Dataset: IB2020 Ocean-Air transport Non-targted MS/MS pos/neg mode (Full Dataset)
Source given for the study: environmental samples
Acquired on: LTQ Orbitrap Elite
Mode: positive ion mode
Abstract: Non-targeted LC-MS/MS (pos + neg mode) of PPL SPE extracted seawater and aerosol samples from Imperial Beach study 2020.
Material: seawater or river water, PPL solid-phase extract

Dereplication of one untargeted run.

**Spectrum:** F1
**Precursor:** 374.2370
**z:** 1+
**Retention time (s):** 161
70.9584 / 14, 89.0589 / 84 C4H9O2+, 91.9006 / 16, 93.8791 / 14, 101.0588 / 84 C5H9O2+,
133.0848 / 100 C6H13O3+, 145.0849 / 57 C7H13O3+, 151.0952 / 19 C6H15O4+, 163.0958 / 23 C7H15O4+, 195.1214 / 16 C8H19O5+ loss of C7H17NO4,
207.1220 / 25, 264.1146 / 13, 316.6819 / 15, 328.1197 / 30, 356.0760 / 19,
356.1166 / 32, 356.1574 / 50, 357.2091 / 43 C15H33O9+ loss of NH3
-> C15H36NO9+; most likely C15H32O9 as [M+NH4]+. No structure assigned. Likely class: Glycerolipids.
Chance of each structure for C15H32O9 [M+NH4]+: 1,3-bis[2-[2-(2-hydroxyethoxy)ethoxy]ethoxy]propan-2-ol, OCCOCCOCCOCC(O)COCCOCCOCCO, p=15%; OCCOCCOCCOCCOCC(O)COCCOCCO (in silico), p=9%; OCCOCCOCCOCCOCCOCCOCC(O)CO, p=4%; something else, p=72%

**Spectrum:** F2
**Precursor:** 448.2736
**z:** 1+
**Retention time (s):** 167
89.0589 / 67 C4H9O2+, 99.0435 / 11 C5H7O2+, 101.0589 / 69 C5H9O2+, 107.0696 / 12 C4H11O3+, 119.0693 / 21 C5H11O3+,
133.0850 / 100 C6H13O3+, 145.0850 / 51 C7H13O3+, 151.0955 / 21 C6H15O4+, 163.0955 / 36 C7H15O4+, 177.1106 / 15,
195.1218 / 21 C8H19O5+, 207.1210 / 14 C9H19O5+, 269.1589 / 10, 384.1467 / 9, 402.1613 / 14,
412.1423 / 9, 430.1527 / 33, 431.2426 / 13
-> C18H42NO11+; most likely C18H38O11 as [M+NH4]+. No structure assigned.

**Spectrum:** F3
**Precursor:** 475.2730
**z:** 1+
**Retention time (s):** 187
57.0330 / 4, 87.0433 / 7 C4H7O2+, 89.0590 / 78 C4H9O2+, 90.0622 / 4, 99.0433 / 5 C5H7O2+,
101.0589 / 39 C5H9O2+, 107.0695 / 10 C4H11O3+, 119.0695 / 6 C5H11O3+, 133.0851 / 100 C6H13O3+, 134.0884 / 9,
145.0850 / 37 C7H13O3+, 151.0955 / 10 C6H15O4+, 163.0955 / 11 C7H15O4+, 177.1111 / 8, 189.1110 / 4,
207.1216 / 7 C9H19O5+, 251.1478 / 3, 269.1581 / 4 C11H25O7+
-> C20H43O12+; most likely C20H42O12 as [M+H]+. No structure assigned.
Chance of each structure for C20H42O12 [M+H]+: OCCOCCOCCOCC(O)COCCOCC(O)COCCOCCOCCO (in silico), p=12%; something else, p=88%

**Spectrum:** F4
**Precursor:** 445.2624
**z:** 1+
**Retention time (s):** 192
57.0329 / 4, 87.0433 / 7 C4H7O2+, 89.0589 / 100 C4H9O2+, 90.0621 / 4, 101.0588 / 32,
107.0693 / 8 C4H11O3+, 133.0849 / 100 C6H13O3+, 134.0883 / 6, 145.0849 / 33, 151.0954 / 7,
163.0954 / 5 C7H15O4+, 177.1109 / 11, 195.1215 / 6, 207.1214 / 4 C9H19O5+
-> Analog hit: undecaethylene glycol | OCCOCCOCCOCCOCCOCCOCCOCCOCCOCCOCCO | [M+H]+ | delta -58.0419 | -C3H6O. That gives C19H40O11 ([M+H]+). Treat the relationship as a lead only.

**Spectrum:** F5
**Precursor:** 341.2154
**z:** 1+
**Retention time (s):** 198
57.0330 / 12 C3H5O+, 59.0486 / 20 C3H7O+, 87.0434 / 5 C4H7O2+, 89.0589 / 60 C4H9O2+, 99.0433 / 19 C5H7O2+,
101.0589 / 100 C5H9O2+, 102.0622 / 6, 103.0745 / 48 C5H11O2+, 107.0694 / 10 C4H11O3+, 115.0746 / 7 C6H11O2+,
119.0694 / 14 C5H11O3+, 133.0851 / 17 C6H13O3+, 145.0850 / 56 C7H13O3+ loss of C8H20O5, 147.1006 / 15 C7H15O3+ loss of C8H18O5, 159.1006 / 13 C8H15O3+ loss of C7H18O5,
163.0955 / 30 C7H15O4+ loss of C8H18O4, 207.1215 / 12 C9H19O5+ loss of C6H14O3, 341.2146 / 7 precursor
-> C15H33O8+; most likely C15H32O8 as [M+H]+. No structure assigned.
